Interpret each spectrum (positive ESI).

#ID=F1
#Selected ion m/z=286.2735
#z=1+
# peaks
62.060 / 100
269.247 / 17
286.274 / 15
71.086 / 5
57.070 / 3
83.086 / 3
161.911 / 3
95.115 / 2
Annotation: [M+H]+ of NAE 15:0, C17H35NO2 (rule-based lipid annotation). RT 6.8 min.
Peak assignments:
- 62.060: C2H8NO+
- 71.086: C5H11+
- 269.247: C17H33O2+ (loss of NH3)
- 286.274: precursor

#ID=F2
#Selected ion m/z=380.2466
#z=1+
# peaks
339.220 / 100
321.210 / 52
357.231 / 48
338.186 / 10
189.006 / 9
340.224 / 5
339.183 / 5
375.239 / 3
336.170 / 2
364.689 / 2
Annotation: No confident match or formula. RT 7.0 min.

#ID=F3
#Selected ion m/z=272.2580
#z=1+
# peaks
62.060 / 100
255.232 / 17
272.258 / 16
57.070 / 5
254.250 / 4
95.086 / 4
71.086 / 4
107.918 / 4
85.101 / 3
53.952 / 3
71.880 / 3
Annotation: Lipid: NAE 14:0 (C16H33NO2, [M+H]+). RT 6.5 min.
Peak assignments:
- 57.070: C4H9+
- 62.060: C2H8NO+
- 95.086: C7H11+
- 255.232: C16H31O2+ (loss of NH3)
- 272.258: precursor

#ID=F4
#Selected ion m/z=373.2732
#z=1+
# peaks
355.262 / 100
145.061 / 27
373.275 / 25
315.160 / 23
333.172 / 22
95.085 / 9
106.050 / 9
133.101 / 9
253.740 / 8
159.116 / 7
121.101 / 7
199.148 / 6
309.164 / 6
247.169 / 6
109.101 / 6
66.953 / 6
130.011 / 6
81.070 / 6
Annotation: The ion is C24H37O3+. RT 5.9 min.
Peak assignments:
- 81.070: C6H9+
- 95.085: C7H11+
- 109.101: C8H13+
- 121.101: C9H13+
- 133.101: C10H13+
- 159.116: C12H15+
- 199.148: C15H19+
- 247.169: C16H23O2+
- 355.262: C24H35O2+ (loss of H2O)
- 373.275: precursor

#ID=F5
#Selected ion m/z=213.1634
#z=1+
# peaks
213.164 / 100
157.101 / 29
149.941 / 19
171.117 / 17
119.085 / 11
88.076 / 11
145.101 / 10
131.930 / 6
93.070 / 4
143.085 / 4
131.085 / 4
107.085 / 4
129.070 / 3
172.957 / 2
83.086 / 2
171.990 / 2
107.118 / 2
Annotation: The ion is C16H21+. RT 5.8 min.
Peak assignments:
- 83.086: C6H11+
- 93.070: C7H9+
- 107.085: C8H11+
- 119.085: C9H11+ (loss of C7H10)
- 129.070: C10H9+ (loss of C6H12)
- 131.085: C10H11+ (loss of C6H10)
- 143.085: C11H11+ (loss of C5H10)
- 145.101: C11H13+ (loss of C5H8)
- 157.101: C12H13+ (loss of C4H8)
- 171.117: C13H15+ (loss of C3H6)
- 213.164: precursor
Chance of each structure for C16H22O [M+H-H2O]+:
- 1,1,4a-trimethyl-3,4,9,9a-tetrahydro-2H-fluoren-9-ol, CC1(C)CCCC2(C)c3ccccc3C(O)C12 (0.08)
- 1,4a-dimethyl-2,3,4,9,10,10a-hexahydrophenanthren-1-ol, CC1(O)CCCC2(C)c3ccccc3CCC12 (0.06)
- 2,4a-dimethyl-1,3,4,9,10,10a-hexahydrophenanthren-2-ol, CC1(O)CCC2(C)c3ccccc3CCC2C1 (0.05)
- something else (0.81)

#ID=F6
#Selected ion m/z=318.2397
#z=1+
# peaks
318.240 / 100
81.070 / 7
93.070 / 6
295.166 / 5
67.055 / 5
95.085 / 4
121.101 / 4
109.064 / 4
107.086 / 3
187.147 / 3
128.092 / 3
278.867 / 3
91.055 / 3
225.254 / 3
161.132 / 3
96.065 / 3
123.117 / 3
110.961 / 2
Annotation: The ion is C18H33NNaO2+. This ion alone may not settle the call. RT 6.2 min.
Peak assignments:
- 67.055: C5H7+
- 81.070: C6H9+
- 91.055: C7H7+
- 93.070: C7H9+
- 95.085: C7H11+
- 107.086: C8H11+
- 109.064: C7H9O+
- 121.101: C9H13+
- 123.117: C9H15+
- 161.132: C12H17+
- 318.240: precursor

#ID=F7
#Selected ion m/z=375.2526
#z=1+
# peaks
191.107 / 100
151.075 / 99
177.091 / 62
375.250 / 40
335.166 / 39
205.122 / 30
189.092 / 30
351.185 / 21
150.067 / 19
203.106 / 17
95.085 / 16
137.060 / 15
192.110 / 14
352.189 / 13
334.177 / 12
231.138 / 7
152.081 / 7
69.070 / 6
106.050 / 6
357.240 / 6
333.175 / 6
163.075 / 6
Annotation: The ion is C23H35O4+. RT 6.5 min.
Peak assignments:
- 69.070: C5H9+
- 95.085: C7H11+
- 137.060: C8H9O2+
- 150.067: C9H10O2+•
- 151.075: C9H11O2+
- 163.075: C10H11O2+
- 177.091: C11H13O2+
- 189.092: C12H13O2+
- 191.107: C12H15O2+
- 203.106: C13H15O2+
- 205.122: C13H17O2+
- 231.138: C15H19O2+
- 375.250: precursor

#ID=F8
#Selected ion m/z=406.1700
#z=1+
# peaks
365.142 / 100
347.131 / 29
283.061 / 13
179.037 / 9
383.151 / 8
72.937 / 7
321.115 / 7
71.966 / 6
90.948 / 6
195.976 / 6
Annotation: Not annotated. RT 6.1 min.

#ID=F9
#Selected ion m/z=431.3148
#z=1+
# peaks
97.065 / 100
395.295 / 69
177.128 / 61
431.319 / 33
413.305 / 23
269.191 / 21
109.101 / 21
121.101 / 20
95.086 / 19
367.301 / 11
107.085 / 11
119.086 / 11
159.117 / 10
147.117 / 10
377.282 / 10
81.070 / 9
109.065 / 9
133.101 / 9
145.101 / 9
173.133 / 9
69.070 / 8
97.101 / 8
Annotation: Best structure, with high confidence: CC(CCCC(C)C1CCC2C3C(O)CC4=CC(=O)CCC4(C)C3CCC12C)C(=O)O (C27H42O4, [M+H]+). Class: Steroids and steroid derivatives. RT 6.2 min.
Peak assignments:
- 69.070: C5H9+
- 81.070: C6H9+
- 95.086: C7H11+
- 97.065: C6H9O+
- 97.101: C7H13+
- 107.085: C8H11+
- 109.065: C7H9O+
- 109.101: C8H13+
- 119.086: C9H11+
- 121.101: C9H13+
- 133.101: C10H13+
- 145.101: C11H13+
- 147.117: C11H15+
- 159.117: C12H15+
- 173.133: C13H17+
- 177.128: C12H17O+
- 269.191: C19H25O+
- 367.301: C26H39O+ (loss of CH2O2 + H2O)
- 377.282: C27H37O+ (loss of 3 H2O)
- 395.295: C27H39O2+ (loss of 2 H2O)
- 413.305: C27H41O3+ (loss of H2O)
- 431.319: precursor
Chance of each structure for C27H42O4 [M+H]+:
- CC(CCCC(C)C1CCC2C3C(O)CC4=CC(=O)CCC4(C)C3CCC12C)C(=O)O (0.93)
- something else (0.07)

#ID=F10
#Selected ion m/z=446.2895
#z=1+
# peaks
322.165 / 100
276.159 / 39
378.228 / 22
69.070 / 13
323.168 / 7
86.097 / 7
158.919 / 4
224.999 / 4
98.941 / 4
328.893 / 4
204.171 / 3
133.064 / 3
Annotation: Precursor ion composition C26H40NO5+; no structure assigned. RT 6.6 min.
Peak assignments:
- 69.070: C5H9+
- 86.097: C5H12N+
- 276.159: C16H22NO3+
- 322.165: C17H24NO5+
- 378.228: C21H32NO5+ (loss of C5H8)

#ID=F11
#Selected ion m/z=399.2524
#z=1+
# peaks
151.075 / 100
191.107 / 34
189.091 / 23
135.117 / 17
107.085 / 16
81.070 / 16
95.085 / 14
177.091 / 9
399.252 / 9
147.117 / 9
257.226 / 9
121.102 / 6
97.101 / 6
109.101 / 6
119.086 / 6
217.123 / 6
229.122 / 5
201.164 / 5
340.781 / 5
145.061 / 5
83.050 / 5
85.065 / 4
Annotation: The ion is C25H35O4+. Class: Prenol lipids. RT 6.1 min.
Peak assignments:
- 81.070: C6H9+
- 83.050: C5H7O+
- 85.065: C5H9O+
- 95.085: C7H11+
- 97.101: C7H13+
- 107.085: C8H11+
- 109.101: C8H13+
- 119.086: C9H11+
- 121.102: C9H13+
- 135.117: C10H15+
- 147.117: C11H15+
- 151.075: C9H11O2+
- 177.091: C11H13O2+
- 189.091: C12H13O2+
- 191.107: C12H15O2+
- 201.164: C15H21+
- 217.123: C14H17O2+
- 229.122: C15H17O2+
- 257.226: C19H29+
- 399.252: precursor

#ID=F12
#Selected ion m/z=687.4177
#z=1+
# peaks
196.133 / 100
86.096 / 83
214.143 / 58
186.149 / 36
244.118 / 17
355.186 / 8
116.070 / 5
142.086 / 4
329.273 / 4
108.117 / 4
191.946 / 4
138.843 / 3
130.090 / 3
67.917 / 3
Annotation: Likely formula C33H55N3O11 ([M+NH4]+, ion C33H59N4O11+). Class: Peptidomimetics. RT 6.1 min.
Peak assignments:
- 86.096: C5H12N+
- 116.070: C5H10NO2+
- 142.086: C7H12NO2+
- 186.149: C10H20NO2+
- 196.133: C11H18NO2+
- 214.143: C11H20NO3+
- 244.118: C11H18NO5+
- 355.186: C17H27N2O6+
Chance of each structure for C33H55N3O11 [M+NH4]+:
- CC(C)C1OC(=O)C(C(C)C)N(C)C(=O)C(C(C)C)OC(=O)C(C(C)C(=O)O)N(C)C(=O)C(C(C)C)OC(=O)C(C(C)C)N(C)C1=O (in silico) (0.20)
- CC(C)C1OC(=O)C(C(C)C)N(C)C(=O)C(C(C)C)OC(=O)C(C(C)C)N(C)C(=O)C(C(C)C(=O)O)OC(=O)C(C(C)C)N(C)C1=O (in silico) (0.03)
- something else (0.77)

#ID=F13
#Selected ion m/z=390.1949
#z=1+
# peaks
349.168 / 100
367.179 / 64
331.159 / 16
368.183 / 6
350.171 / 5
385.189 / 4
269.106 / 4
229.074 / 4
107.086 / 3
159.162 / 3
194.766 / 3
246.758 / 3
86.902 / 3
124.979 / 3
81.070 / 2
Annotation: Unassigned. RT 6.0 min.

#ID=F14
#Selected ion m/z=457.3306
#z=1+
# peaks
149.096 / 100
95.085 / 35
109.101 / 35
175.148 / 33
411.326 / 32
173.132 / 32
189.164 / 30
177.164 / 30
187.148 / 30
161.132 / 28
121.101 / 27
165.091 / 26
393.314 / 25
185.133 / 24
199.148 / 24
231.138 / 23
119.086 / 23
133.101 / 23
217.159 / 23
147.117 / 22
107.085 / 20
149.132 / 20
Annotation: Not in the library, but it fragments like Betulonic acid (C=C(C)C1CCC2(C(=O)O)CCC3(C)C(CCC4C5(C)CCC(=O)C(C)(C)C5CCC43C)C12) offset by +1.9793 = +O -CH2. 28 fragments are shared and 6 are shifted. Ion C29H45O4+, neutral C29H44O4. The scaffold is a hypothesis. RT 6.4 min.
Peak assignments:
- 95.085: C7H11+
- 107.085: C8H11+
- 109.101: C8H13+
- 119.086: C9H11+
- 121.101: C9H13+
- 133.101: C10H13+
- 147.117: C11H15+
- 149.096: C10H13O+
- 149.132: C11H17+
- 161.132: C12H17+
- 173.132: C13H17+
- 175.148: C13H19+
- 177.164: C13H21+
- 185.133: C14H17+
- 187.148: C14H19+
- 189.164: C14H21+
- 217.159: C15H21O+
- 393.314: C28H41O+ (loss of CH2O2 + H2O)
- 411.326: C28H43O2+ (loss of CH2O2)

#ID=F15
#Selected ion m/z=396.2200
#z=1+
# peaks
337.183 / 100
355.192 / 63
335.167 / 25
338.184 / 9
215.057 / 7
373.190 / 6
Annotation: Unassigned. RT 7.0 min.

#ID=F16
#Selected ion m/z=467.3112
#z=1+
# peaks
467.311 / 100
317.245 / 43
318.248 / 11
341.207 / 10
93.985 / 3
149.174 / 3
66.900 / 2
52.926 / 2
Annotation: Not annotated. RT 6.9 min.

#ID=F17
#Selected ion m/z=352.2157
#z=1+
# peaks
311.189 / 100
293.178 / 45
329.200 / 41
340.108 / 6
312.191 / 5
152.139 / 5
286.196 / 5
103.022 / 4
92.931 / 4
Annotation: No confident match or formula. RT 6.4 min.

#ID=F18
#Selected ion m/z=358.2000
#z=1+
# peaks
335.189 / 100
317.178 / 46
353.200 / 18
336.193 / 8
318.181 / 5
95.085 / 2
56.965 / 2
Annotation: No confident match or formula. RT 6.3 min.

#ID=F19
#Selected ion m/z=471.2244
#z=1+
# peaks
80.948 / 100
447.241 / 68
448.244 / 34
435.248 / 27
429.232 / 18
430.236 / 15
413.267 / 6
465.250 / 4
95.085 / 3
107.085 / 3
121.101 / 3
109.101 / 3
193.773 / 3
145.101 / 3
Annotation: No annotation. RT 5.8 min.

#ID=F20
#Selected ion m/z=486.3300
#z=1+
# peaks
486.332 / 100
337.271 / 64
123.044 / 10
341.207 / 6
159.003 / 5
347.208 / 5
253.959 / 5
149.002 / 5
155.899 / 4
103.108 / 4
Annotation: Not annotated. RT 6.8 min.

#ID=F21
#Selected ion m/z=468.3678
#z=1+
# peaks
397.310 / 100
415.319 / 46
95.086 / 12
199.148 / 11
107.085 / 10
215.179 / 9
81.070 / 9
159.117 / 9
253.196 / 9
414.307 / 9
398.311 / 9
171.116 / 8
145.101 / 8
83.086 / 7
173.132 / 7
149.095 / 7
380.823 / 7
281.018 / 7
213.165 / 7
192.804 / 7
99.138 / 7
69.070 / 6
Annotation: Formula C27H46O5, ion [M+NH4]+. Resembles trihydroxycholestanoic acid (CC(CCCC(C)C1CCC2C3C(O)CC4CC(O)CCC4(C)C3CC(O)C12C)C(=O)O) but not peak for peak; possibly an isomer. Compound class: Steroids and steroid derivatives. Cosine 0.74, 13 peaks. RT 5.8 min.
Peak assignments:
- 81.070: C6H9+
- 95.086: C7H11+
- 107.085: C8H11+
- 145.101: C11H13+
- 159.117: C12H15+
- 171.116: C13H15+
- 173.132: C13H17+
- 199.148: C15H19+
- 215.179: C16H23+
- 253.196: C19H25+
- 397.310: C27H41O2+ (loss of H9NO3)
- 415.319: C27H43O3+ (loss of 2 H2O + NH3)

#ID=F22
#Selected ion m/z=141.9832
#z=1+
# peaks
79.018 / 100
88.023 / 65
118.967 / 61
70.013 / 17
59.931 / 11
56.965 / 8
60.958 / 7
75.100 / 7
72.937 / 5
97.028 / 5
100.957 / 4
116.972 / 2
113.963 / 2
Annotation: No annotation. RT 6.0 min.

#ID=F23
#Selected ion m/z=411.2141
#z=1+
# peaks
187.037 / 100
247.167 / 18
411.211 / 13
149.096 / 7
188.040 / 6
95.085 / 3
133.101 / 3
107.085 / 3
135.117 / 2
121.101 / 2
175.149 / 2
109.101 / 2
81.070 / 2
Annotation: Likely formula C23H32O5 ([M+Na]+, ion C23H32NaO5+). RT 6.2 min.
Peak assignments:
- 149.096: C10H13O+
- 187.037: C9H8NaO3+
- 247.167: C14H24NaO2+
- 411.211: precursor

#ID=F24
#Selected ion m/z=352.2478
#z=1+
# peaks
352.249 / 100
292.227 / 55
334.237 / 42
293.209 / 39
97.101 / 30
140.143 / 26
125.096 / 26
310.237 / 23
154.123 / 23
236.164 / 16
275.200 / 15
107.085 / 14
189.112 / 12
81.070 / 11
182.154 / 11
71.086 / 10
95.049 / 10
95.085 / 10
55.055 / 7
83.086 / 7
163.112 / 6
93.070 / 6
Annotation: The ion is C20H34NO4+. RT 5.9 min.
Peak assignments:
- 55.055: C4H7+
- 71.086: C5H11+
- 81.070: C6H9+
- 83.086: C6H11+
- 93.070: C7H9+
- 95.049: C6H7O+
- 95.085: C7H11+
- 97.101: C7H13+
- 107.085: C8H11+
- 125.096: C8H13O+
- 140.143: C9H18N+
- 154.123: C9H16NO+
- 163.112: C11H15O+
- 182.154: C11H20NO+
- 189.112: C9H17O4+
- 236.164: C14H22NO2+
- 275.200: C18H27O2+ (loss of C2H7NO2)
- 292.227: C18H30NO2+ (loss of C2H4O2)
- 310.237: C18H32NO3+ (loss of C2H2O)
- 334.237: C20H32NO3+ (loss of H2O)
- 352.249: precursor

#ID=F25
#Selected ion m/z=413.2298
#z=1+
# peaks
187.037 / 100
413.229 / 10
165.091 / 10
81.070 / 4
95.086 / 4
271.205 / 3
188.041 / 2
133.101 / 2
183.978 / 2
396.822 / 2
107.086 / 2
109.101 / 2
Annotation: Likely formula C23H34O5 ([M+Na]+, ion C23H34NaO5+). RT 6.5 min.
Peak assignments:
- 81.070: C6H9+
- 165.091: C10H13O2+
- 187.037: C9H8NaO3+
- 413.229: precursor

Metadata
Sample origin: Homo sapiens
Instrument: Q Exactive
Study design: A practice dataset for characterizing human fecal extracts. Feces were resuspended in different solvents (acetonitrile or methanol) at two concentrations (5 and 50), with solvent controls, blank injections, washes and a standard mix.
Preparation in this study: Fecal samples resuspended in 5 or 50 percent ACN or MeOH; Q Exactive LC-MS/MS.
Run details: extract: 5% methanol; material: feces
Title: Fecal characterization test dataset
Repository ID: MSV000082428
